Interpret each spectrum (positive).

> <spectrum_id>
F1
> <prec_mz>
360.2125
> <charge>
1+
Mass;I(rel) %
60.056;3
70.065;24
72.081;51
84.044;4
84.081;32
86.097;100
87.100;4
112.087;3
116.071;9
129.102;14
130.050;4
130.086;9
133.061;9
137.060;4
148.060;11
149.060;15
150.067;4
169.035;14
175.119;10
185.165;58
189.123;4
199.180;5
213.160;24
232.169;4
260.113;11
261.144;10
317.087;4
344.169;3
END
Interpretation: Likely formula C16H29N3O6 ([M+H]+, ion C16H30N3O6+). Confidence 0.95. Elutes at 47 s.
Ranked candidates for C16H29N3O6 [M+H]+: 7% Leu-Val-Glu, CC(C)CC(N)C(=O)NC(C(=O)NC(CCC(=O)O)C(=O)O)C(C)C | 6% Val-Leu-Glu, CC(C)CC(NC(=O)C(N)C(C)C)C(=O)NC(CCC(=O)O)C(=O)O | 87% something else
Peak assignments: 70.065 C4H8N+ | 72.081 C4H10N+ | 84.081 C5H10N+ | 86.097 C5H12N+ | 116.071 C5H10NO2+ | 129.102 C6H13N2O+ | 130.086 C6H12NO2+ | 133.061 C4H9N2O3+ | 148.060 C5H10NO4+ | 149.060 C9H9O2+ | 185.165 C10H21N2O+ | 199.180 C11H23N2O+ | 213.160 C11H21N2O2+ | 260.113 C11H18NO6+ | 261.144 C11H21N2O5+

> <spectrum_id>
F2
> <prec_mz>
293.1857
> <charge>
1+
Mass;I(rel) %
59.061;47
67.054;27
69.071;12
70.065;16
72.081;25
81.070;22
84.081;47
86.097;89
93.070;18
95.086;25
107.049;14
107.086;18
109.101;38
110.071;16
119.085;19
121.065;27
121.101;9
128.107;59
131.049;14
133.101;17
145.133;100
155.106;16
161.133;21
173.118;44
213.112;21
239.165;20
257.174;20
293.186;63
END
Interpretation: Ion formula probably C16H25N2O3+. Confidence 0.53. Elutes at 142 s.
Peak assignments: 59.061 C2H7N2+ | 67.054 C5H7+ | 69.071 C5H9+ | 70.065 C4H8N+ | 72.081 C4H10N+ | 81.070 C6H9+ | 84.081 C5H10N+ | 86.097 C5H12N+ | 93.070 C7H9+ | 95.086 C7H11+ | 107.049 C7H7O+ | 107.086 C8H11+ | 109.101 C8H13+ | 119.085 C9H11+ | 121.065 C8H9O+ | 128.107 C7H14NO+ | 131.049 C9H7O+ | 133.101 C10H13+ | 145.133 C7H17N2O+ | 155.106 C9H15O2+ | 161.133 C12H17+ | 173.118 C9H17O3+ | 239.165 C14H23O3+ | 293.186 C16H25N2O3+ precursor

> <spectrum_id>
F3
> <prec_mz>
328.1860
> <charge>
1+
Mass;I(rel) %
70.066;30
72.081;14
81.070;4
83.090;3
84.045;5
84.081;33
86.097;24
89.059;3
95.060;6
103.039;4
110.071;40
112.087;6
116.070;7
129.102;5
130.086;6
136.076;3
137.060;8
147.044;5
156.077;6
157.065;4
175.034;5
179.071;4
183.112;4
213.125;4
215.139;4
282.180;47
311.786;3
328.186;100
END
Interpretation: Likely formula C15H25N3O5 ([M+H]+, ion C15H26N3O5+). Class: Carboxylic acids and derivatives. Confidence 0.87. Elutes at 76 s.
Ranked candidates for C15H25N3O5 [M+H]+: 11% O=C(CCCCCCC(O)CO)NC(Cc1cnc[nH]1)C(=O)O (in silico) | 89% something else
Peak assignments: 70.066 C4H8N+ | 72.081 C4H10N+ | 81.070 C6H9+ | 84.045 C4H6NO+ | 84.081 C5H10N+ | 86.097 C5H12N+ | 89.059 C4H9O2+ | 95.060 C5H7N2+ | 103.039 C4H7O3+ | 110.071 C5H8N3+ | 112.087 C5H10N3+ | 116.070 C5H10NO2+ | 129.102 C6H13N2O+ | 130.086 C6H12NO2+ | 136.076 C8H10NO+ | 137.060 C8H9O2+ | 147.044 C9H7O2+ | 156.077 C6H10N3O2+ | 157.065 C11H9O+ | 175.034 C5H7N2O5+ | 179.071 C10H11O3+ | 183.112 C9H15N2O2+ | 213.125 C10H17N2O3+ | 215.139 C10H19N2O3+ | 282.180 C14H24N3O3+ | 328.186 C15H26N3O5+ precursor

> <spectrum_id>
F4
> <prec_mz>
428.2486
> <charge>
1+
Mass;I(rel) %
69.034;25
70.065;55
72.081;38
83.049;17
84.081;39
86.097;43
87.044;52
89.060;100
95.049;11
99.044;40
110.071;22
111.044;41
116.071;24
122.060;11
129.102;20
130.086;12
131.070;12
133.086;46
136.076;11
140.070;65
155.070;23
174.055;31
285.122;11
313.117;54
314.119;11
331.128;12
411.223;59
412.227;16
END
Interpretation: The ion is C18H38NO10+. Confidence 0.94. Elutes at 117 s.
Peak assignments: 69.034 C4H5O+ | 83.049 C5H7O+ | 87.044 C4H7O2+ | 89.060 C4H9O2+ | 95.049 C6H7O+ | 99.044 C5H7O2+ | 111.044 C6H7O2+ | 131.070 C6H11O3+ | 133.086 C6H13O3+ | 155.070 C8H11O3+ | 174.055 C10H8NO2+ | 411.223 C18H35O10+

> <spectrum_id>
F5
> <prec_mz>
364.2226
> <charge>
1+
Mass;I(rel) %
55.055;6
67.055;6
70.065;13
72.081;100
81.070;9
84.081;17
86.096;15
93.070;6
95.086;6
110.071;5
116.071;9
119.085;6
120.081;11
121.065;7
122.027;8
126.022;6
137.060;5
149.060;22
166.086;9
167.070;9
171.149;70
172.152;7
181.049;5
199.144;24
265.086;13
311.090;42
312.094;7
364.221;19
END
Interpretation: Likely formula C19H29N3O4 ([M+H]+, ion C19H30N3O4+). Class: Polypeptides. Confidence 0.98. Elutes at 139 s.
Ranked candidates for C19H29N3O4 [M+H]+: 44% Val-Val-Phe, CC(C)C(N)C(=O)NC(C(=O)NC(Cc1ccccc1)C(=O)O)C(C)C | 56% something else
Peak assignments: 55.055 C4H7+ | 67.055 C5H7+ | 70.065 C4H8N+ | 72.081 C4H10N+ | 81.070 C6H9+ | 84.081 C5H10N+ | 86.096 C5H12N+ | 93.070 C7H9+ | 95.086 C7H11+ | 110.071 C5H8N3+ | 116.071 C5H10NO2+ | 119.085 C9H11+ | 120.081 C8H10N+ | 121.065 C8H9O+ | 137.060 C8H9O2+ | 149.060 C9H9O2+ | 166.086 C9H12NO2+ | 167.070 C9H11O3+ | 171.149 C9H19N2O+ | 181.049 C9H9O4+ | 199.144 C10H19N2O2+ | 364.221 C19H30N3O4+ precursor

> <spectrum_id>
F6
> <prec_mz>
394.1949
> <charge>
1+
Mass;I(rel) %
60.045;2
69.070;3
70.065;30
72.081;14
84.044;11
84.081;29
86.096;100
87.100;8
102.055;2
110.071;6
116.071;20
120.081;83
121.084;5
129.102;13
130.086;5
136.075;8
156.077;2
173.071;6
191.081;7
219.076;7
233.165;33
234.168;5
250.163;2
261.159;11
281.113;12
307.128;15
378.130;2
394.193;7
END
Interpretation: Likely formula C19H27N3O6 ([M+H]+, ion C19H28N3O6+). Class: Carboxylic acids and derivatives. Confidence 0.96. Elutes at 108 s.
Ranked candidates for C19H27N3O6 [M+H]+: 51% Ile-Phe-Asp, CCC(C)C(N)C(=O)NC(Cc1ccccc1)C(=O)NC(CC(=O)O)C(=O)O | 9% Leu-Phe-Asp, CC(C)CC(N)C(=O)NC(Cc1ccccc1)C(=O)NC(CC(=O)O)C(=O)O | 40% something else
Peak assignments: 70.065 C4H8N+ | 72.081 C4H10N+ | 84.044 C4H6NO+ | 84.081 C5H10N+ | 86.096 C5H12N+ | 110.071 C5H8N3+ | 116.071 C5H10NO2+ | 120.081 C8H10N+ | 129.102 C6H13N2O+ | 130.086 C6H12NO2+ | 136.075 C8H10NO+ | 173.071 C10H9N2O+ | 191.081 C10H11N2O2+ | 219.076 C11H11N2O3+ | 233.165 C14H21N2O+ | 261.159 C15H21N2O2+ | 281.113 C13H17N2O5+ | 307.128 C15H19N2O5+ | 394.193 C19H28N3O6+ precursor

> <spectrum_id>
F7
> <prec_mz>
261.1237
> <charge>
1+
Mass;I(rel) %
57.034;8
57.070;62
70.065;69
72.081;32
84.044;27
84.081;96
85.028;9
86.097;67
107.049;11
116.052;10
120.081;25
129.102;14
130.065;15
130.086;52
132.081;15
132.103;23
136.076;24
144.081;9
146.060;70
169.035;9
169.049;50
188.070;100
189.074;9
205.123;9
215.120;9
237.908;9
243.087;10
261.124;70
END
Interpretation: The ion is C14H17N2O3+. May be an in-source fragment. Confidence 0.94. Elutes at 81 s.
Peak assignments: 57.034 C3H5O+ | 57.070 C4H9+ | 70.065 C4H8N+ | 72.081 C4H10N+ | 84.044 C4H6NO+ | 84.081 C5H10N+ | 85.028 C4H5O2+ | 86.097 C5H12N+ | 107.049 C7H7O+ | 120.081 C8H10N+ | 129.102 C6H13N2O+ | 130.065 C9H8N+ | 130.086 C6H12NO2+ | 132.081 C9H10N+ | 136.076 C8H10NO+ | 144.081 C10H10N+ | 146.060 C9H8NO+ | 188.070 C11H10NO2+ | 205.123 C13H17O2+ | 261.124 C14H17N2O3+ precursor

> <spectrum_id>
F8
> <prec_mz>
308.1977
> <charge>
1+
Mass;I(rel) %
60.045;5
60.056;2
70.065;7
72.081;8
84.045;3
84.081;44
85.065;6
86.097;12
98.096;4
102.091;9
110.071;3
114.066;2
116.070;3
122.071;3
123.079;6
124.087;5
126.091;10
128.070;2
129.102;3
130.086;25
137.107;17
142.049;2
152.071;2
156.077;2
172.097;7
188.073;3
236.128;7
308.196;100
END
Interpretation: The ion is C16H26N3O3+. Class: Carboxylic acids and derivatives. Confidence 1.00. Elutes at 41 s.
Ranked candidates for C16H25N3O3 [M+H]+: 9% CC(=O)NC(CCCCn1c(C)nc2c1CCCC2)C(=O)O (in silico) | 4% CC(=O)NC(CCCCn1ccnc1C1CCCC1)C(=O)O (in silico) | 87% something else
Peak assignments: 60.045 C2H6NO+ | 70.065 C4H8N+ | 72.081 C4H10N+ | 84.045 C4H6NO+ | 84.081 C5H10N+ | 85.065 C5H9O+ | 86.097 C5H12N+ | 98.096 C6H12N+ | 102.091 C5H12NO+ | 110.071 C5H8N3+ | 114.066 C4H8N3O+ | 116.070 C5H10NO2+ | 122.071 C6H8N3+ | 123.079 C6H9N3+• | 124.087 C6H10N3+ | 126.091 C7H12NO+ | 128.070 C6H10NO2+ | 129.102 C6H13N2O+ | 130.086 C6H12NO2+ | 137.107 C8H13N2+ | 142.049 C6H8NO3+ | 152.071 C8H10NO2+ | 156.077 C6H10N3O2+ | 172.097 C8H14NO3+ | 236.128 C13H18NO3+ | 308.196 C16H26N3O3+ precursor

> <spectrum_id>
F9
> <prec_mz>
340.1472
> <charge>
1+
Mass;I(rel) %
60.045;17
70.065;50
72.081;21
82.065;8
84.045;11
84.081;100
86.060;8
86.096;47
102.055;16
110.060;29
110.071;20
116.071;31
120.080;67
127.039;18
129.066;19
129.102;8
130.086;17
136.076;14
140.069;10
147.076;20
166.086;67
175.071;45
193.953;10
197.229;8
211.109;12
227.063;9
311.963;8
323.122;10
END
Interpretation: Likely formula C15H21N3O6 ([M+H]+, ion C15H22N3O6+). Confidence 0.96. Elutes at 53 s.
Ranked candidates for C15H21N3O6 [M+H]+: 47% Ser-Ser-Phe, NC(CO)C(=O)NC(CO)C(=O)NC(Cc1ccccc1)C(=O)O | 53% something else
Peak assignments: 60.045 C2H6NO+ | 70.065 C4H8N+ | 72.081 C4H10N+ | 82.065 C5H8N+ | 84.045 C4H6NO+ | 84.081 C5H10N+ | 86.060 C4H8NO+ | 86.096 C5H12N+ | 102.055 C4H8NO2+ | 110.060 C6H8NO+ | 110.071 C5H8N3+ | 116.071 C5H10NO2+ | 120.080 C8H10N+ | 127.039 C6H7O3+ | 129.066 C5H9N2O2+ | 129.102 C6H13N2O+ | 130.086 C6H12NO2+ | 136.076 C8H10NO+ | 147.076 C5H11N2O3+ | 166.086 C9H12NO2+ | 175.071 C6H11N2O4+ | 211.109 C10H15N2O3+ | 323.122 C15H19N2O6+

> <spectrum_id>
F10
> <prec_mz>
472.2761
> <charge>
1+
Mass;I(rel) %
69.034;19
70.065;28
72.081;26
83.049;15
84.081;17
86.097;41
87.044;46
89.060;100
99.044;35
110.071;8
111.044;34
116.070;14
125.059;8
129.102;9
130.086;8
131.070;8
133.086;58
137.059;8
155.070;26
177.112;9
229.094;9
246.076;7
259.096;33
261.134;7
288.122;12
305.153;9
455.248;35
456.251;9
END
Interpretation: The ion is C20H42NO11+. Confidence 0.97. Elutes at 126 s.
Peak assignments: 69.034 C4H5O+ | 83.049 C5H7O+ | 87.044 C4H7O2+ | 89.060 C4H9O2+ | 99.044 C5H7O2+ | 111.044 C6H7O2+ | 125.059 C7H9O2+ | 131.070 C6H11O3+ | 133.086 C6H13O3+ | 137.059 C8H9O2+ | 155.070 C8H11O3+ | 177.112 C8H17O4+ | 246.076 C13H12NO4+ | 259.096 C15H15O4+ | 455.248 C20H39O11+

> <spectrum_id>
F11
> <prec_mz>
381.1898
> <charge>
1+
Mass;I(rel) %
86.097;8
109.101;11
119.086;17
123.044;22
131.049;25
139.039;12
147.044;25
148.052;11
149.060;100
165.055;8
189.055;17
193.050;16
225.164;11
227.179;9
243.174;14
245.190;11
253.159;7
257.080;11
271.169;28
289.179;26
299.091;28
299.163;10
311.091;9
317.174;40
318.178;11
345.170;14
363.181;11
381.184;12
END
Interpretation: The ion is C20H29O7+. Confidence 1.00. Elutes at 128 s.
Peak assignments: 109.101 C8H13+ | 119.086 C9H11+ | 123.044 C7H7O2+ | 131.049 C9H7O+ | 139.039 C7H7O3+ | 147.044 C9H7O2+ | 148.052 C9H8O2+• | 149.060 C9H9O2+ | 165.055 C9H9O3+ | 189.055 C11H9O3+ | 193.050 C10H9O4+ | 225.164 C17H21+ | 227.179 C17H23+ | 243.174 C17H23O+ | 245.190 C17H25O+ | 253.159 C18H21O+ | 271.169 C18H23O2+ | 289.179 C18H25O3+ | 299.163 C19H23O3+ | 317.174 C19H25O4+ | 345.170 C20H25O5+ | 363.181 C20H27O6+

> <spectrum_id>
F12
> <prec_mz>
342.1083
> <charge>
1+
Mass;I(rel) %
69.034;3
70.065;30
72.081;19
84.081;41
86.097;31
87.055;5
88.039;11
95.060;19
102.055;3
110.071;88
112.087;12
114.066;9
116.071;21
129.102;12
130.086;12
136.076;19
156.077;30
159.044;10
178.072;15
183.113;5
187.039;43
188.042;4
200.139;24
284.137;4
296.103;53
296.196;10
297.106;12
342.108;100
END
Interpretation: Likely formula C17H15N3O5 ([M+H]+, ion C17H16N3O5+). Confidence 0.73. Elutes at 85 s.
Peak assignments: 70.065 C4H8N+ | 84.081 C5H10N+ | 87.055 C3H7N2O+ | 88.039 C3H6NO2+ | 95.060 C5H7N2+ | 110.071 C5H8N3+ | 112.087 C5H10N3+ | 114.066 C4H8N3O+ | 116.071 C5H10NO2+ | 136.076 C8H10NO+ | 156.077 C6H10N3O2+ | 159.044 C10H7O2+ | 187.039 C11H7O3+ | 296.103 C16H14N3O3+ | 342.108 C17H16N3O5+ precursor

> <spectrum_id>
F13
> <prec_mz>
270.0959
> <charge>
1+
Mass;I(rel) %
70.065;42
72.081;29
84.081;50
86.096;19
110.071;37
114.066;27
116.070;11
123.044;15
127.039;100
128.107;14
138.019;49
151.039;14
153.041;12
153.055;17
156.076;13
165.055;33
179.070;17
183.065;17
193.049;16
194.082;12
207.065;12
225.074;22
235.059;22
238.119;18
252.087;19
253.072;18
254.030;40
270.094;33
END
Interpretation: The ion is C12H16NO6+. Confidence 0.98. Elutes at 34 s.
Peak assignments: 70.065 C4H8N+ | 72.081 C4H10N+ | 84.081 C5H10N+ | 86.096 C5H12N+ | 116.070 C5H10NO2+ | 123.044 C7H7O2+ | 127.039 C6H7O3+ | 138.019 C6H4NO3+ | 151.039 C8H7O3+ | 153.055 C8H9O3+ | 165.055 C9H9O3+ | 179.070 C10H11O3+ | 183.065 C9H11O4+ | 193.049 C10H9O4+ | 194.082 C10H12NO3+ | 207.065 C11H11O4+ | 235.059 C12H11O5+ | 252.087 C12H14NO5+ | 253.072 C12H13O6+

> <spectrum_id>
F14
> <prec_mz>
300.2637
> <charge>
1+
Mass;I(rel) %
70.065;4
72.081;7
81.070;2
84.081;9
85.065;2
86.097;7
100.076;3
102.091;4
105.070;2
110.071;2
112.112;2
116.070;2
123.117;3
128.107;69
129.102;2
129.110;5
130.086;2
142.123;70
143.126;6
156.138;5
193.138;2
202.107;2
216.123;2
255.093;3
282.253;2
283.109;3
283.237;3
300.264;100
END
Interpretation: Formula C16H33N3O2 ([M+H]+), rings plus double bonds: 2. No structure assigned. Elutes at 126 s.
Peak assignments: 70.065 C4H8N+ | 72.081 C4H10N+ | 84.081 C5H10N+ | 86.097 C5H12N+ | 102.091 C5H12NO+ | 128.107 C7H14NO+ | 142.123 C8H16NO+ | 156.138 C9H18NO+ | 300.264 C16H34N3O2+ precursor

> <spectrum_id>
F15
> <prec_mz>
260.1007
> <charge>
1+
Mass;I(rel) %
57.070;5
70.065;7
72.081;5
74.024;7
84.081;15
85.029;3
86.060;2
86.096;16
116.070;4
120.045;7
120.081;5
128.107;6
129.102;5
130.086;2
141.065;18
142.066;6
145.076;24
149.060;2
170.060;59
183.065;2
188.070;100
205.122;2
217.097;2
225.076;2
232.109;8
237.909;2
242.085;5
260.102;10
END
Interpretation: The ion is C13H14N3O3+. Class: Carboxylic acids and derivatives. Confidence 0.94. Elutes at 87 s.
Peak assignments: 57.070 C4H9+ | 70.065 C4H8N+ | 74.024 C2H4NO2+ | 84.081 C5H10N+ | 116.070 C5H10NO2+ | 120.045 C7H6NO+ | 120.081 C8H10N+ | 141.065 C6H9N2O2+ | 142.066 C10H8N+ | 145.076 C9H9N2+ | 170.060 C11H8NO+ | 188.070 C11H10NO2+ | 232.109 C12H14N3O2+ | 260.102 C13H14N3O3+ precursor

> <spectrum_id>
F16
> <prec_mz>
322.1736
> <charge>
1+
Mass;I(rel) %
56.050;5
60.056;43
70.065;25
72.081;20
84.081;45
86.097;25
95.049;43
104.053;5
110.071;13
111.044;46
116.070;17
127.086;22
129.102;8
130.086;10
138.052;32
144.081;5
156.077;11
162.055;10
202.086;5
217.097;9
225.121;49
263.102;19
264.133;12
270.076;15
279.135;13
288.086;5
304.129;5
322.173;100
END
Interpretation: Likely formula C14H25N3O4 ([M+Na]+, ion C14H25N3NaO4+). Confidence 0.91. Elutes at 93 s.
Peak assignments: 56.050 C3H6N+ | 70.065 C4H8N+ | 72.081 C4H10N+ | 84.081 C5H10N+ | 86.097 C5H12N+ | 95.049 C6H7O+ | 110.071 C5H8N3+ | 111.044 C6H7O2+ | 116.070 C5H10NO2+ | 127.086 C6H11N2O+ | 129.102 C6H13N2O+ | 130.086 C6H12NO2+ | 138.052 C5H9NNaO2+ | 144.081 C10H10N+ | 156.077 C6H10N3O2+ | 162.055 C9H8NO2+ | 202.086 C12H12NO2+ | 217.097 C12H13N2O2+ | 225.121 C9H18N2NaO3+ | 322.173 C14H25N3NaO4+ precursor

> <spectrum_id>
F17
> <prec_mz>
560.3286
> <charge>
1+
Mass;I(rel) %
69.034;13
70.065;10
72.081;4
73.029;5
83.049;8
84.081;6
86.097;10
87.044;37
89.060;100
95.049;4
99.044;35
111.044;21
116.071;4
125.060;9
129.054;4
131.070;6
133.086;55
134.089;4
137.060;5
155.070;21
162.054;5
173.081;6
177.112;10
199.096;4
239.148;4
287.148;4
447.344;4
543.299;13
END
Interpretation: Likely formula C24H46O13 ([M+NH4]+, ion C24H50NO13+). Confidence 0.98. Elutes at 139 s.
Peak assignments: 69.034 C4H5O+ | 73.029 C3H5O2+ | 83.049 C5H7O+ | 87.044 C4H7O2+ | 89.060 C4H9O2+ | 95.049 C6H7O+ | 99.044 C5H7O2+ | 111.044 C6H7O2+ | 125.060 C7H9O2+ | 131.070 C6H11O3+ | 133.086 C6H13O3+ | 137.060 C8H9O2+ | 155.070 C8H11O3+ | 162.054 C9H8NO2+ | 173.081 C8H13O4+ | 177.112 C8H17O4+ | 287.148 C14H23O6+ | 543.299 C24H47O13+

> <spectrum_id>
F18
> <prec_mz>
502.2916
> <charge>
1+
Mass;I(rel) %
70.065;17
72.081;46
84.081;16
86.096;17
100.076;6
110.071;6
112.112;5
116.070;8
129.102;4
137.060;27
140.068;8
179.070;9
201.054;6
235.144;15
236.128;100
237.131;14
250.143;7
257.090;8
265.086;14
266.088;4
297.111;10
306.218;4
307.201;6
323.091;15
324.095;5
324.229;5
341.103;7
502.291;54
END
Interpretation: Likely formula C27H39N3O6 ([M+H]+, ion C27H40N3O6+). Class: Phenols. Confidence 0.91. Elutes at 144 s.
Ranked candidates for C27H39N3O6 [M+H]+: 16% COc1cc(CCC(=O)NCCCCNCCCNC(=O)CCc2ccc(O)c(OC)c2)ccc1O (in silico) | 3% COc1ccc(CCC(=O)NCCCCNCCCNC(=O)CCc2ccc(OC)c(O)c2)cc1O (in silico) | 81% something else
Peak assignments: 70.065 C4H8N+ | 72.081 C4H10N+ | 84.081 C5H10N+ | 86.096 C5H12N+ | 100.076 C5H10NO+ | 110.071 C5H8N3+ | 112.112 C7H14N+ | 116.070 C5H10NO2+ | 129.102 C6H13N2O+ | 137.060 C8H9O2+ | 179.070 C10H11O3+ | 201.054 C12H9O3+ | 235.144 C13H19N2O2+ | 236.128 C13H18NO3+ | 250.143 C14H20NO3+ | 265.086 C17H13O3+ | 297.111 C18H17O4+ | 306.218 C17H28N3O2+ | 307.201 C17H27N2O3+ | 324.229 C17H30N3O3+ | 502.291 C27H40N3O6+ precursor

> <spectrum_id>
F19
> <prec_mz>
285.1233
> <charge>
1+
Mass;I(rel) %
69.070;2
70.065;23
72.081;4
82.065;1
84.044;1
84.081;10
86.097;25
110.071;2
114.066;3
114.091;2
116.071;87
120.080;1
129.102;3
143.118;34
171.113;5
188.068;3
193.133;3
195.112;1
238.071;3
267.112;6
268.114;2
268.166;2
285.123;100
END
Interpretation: Ion formula probably C16H17N2O3+. Another ion of the same compound would help confirm this. Confidence 0.60. Elutes at 103 s.
Peak assignments: 70.065 C4H8N+ | 72.081 C4H10N+ | 84.081 C5H10N+ | 116.071 C5H10NO2+ | 267.112 C16H15N2O2+ | 285.123 C16H17N2O3+ precursor

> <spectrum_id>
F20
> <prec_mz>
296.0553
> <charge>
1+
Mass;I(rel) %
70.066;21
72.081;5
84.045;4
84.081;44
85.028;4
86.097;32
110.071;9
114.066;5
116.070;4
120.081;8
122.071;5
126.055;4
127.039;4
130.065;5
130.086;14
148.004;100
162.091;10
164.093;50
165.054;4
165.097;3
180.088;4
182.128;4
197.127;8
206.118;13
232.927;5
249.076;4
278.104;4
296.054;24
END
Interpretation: Likely formula C11H15NO5S ([M+Na]+, ion C11H15NNaO5S+). Another ion of the same compound would help confirm this. Confidence 0.93. Elutes at 56 s.
Peak assignments: 70.066 C4H8N+ | 72.081 C4H10N+ | 84.081 C5H10N+ | 85.028 C4H5O2+ | 86.097 C5H12N+ | 116.070 C5H10NO2+ | 120.081 C8H10N+ | 127.039 C6H7O3+ | 130.065 C9H8N+ | 130.086 C6H12NO2+ | 162.091 C10H12NO+ | 296.054 C11H15NNaO5S+ precursor

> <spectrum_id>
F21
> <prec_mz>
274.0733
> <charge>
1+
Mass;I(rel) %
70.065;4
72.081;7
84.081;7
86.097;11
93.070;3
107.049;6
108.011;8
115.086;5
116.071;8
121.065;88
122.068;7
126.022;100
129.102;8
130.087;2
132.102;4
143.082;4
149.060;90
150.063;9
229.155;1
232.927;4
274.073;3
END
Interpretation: Likely formula C11H15NO5S ([M+H]+, ion C11H16NO5S+). Class: Fatty Acyls. Confidence 1.00. Elutes at 54 s.
Ranked candidates for C11H15NO5S [M+H]+: 19% O=C(CCc1cccc(O)c1)NCCS(=O)(=O)O (in silico) | 81% something else
Peak assignments: 72.081 C4H10N+ | 84.081 C5H10N+ | 86.097 C5H12N+ | 107.049 C7H7O+ | 108.011 C2H6NO2S+ | 116.071 C5H10NO2+ | 121.065 C8H9O+ | 126.022 C2H8NO3S+ | 149.060 C9H9O2+ | 274.073 C11H16NO5S+ precursor

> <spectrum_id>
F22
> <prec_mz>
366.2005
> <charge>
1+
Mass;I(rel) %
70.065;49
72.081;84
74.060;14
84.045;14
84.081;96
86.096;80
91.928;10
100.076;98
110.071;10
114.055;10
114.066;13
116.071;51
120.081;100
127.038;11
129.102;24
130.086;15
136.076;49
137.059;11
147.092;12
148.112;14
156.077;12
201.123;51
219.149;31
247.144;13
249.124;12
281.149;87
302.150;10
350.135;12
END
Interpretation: Likely formula C18H27N3O5 ([M+H]+, ion C18H28N3O5+). Confidence 0.93. Elutes at 88 s.
Peak assignments: 70.065 C4H8N+ | 72.081 C4H10N+ | 74.060 C3H8NO+ | 84.045 C4H6NO+ | 84.081 C5H10N+ | 86.096 C5H12N+ | 100.076 C5H10NO+ | 110.071 C5H8N3+ | 114.055 C5H8NO2+ | 114.066 C4H8N3O+ | 116.071 C5H10NO2+ | 120.081 C8H10N+ | 127.038 C6H7O3+ | 129.102 C6H13N2O+ | 130.086 C6H12NO2+ | 136.076 C8H10NO+ | 137.059 C8H9O2+ | 147.092 C9H11N2+ | 148.112 C10H14N+ | 156.077 C6H10N3O2+ | 201.123 C9H17N2O3+ | 219.149 C13H19N2O+ | 247.144 C14H19N2O2+ | 249.124 C13H17N2O3+ | 281.149 C14H21N2O4+ | 302.150 C16H20N3O3+

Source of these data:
Source: Mus musculus
Mass spectrometer: Q Exactive
Preparation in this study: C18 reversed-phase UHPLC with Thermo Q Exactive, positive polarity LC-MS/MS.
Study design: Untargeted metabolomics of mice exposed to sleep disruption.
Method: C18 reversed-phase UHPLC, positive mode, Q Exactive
Treatment: sleep disruption (group not specified)
Strain: C57BL/6N
Dataset: ONR MouseStudy
Accession: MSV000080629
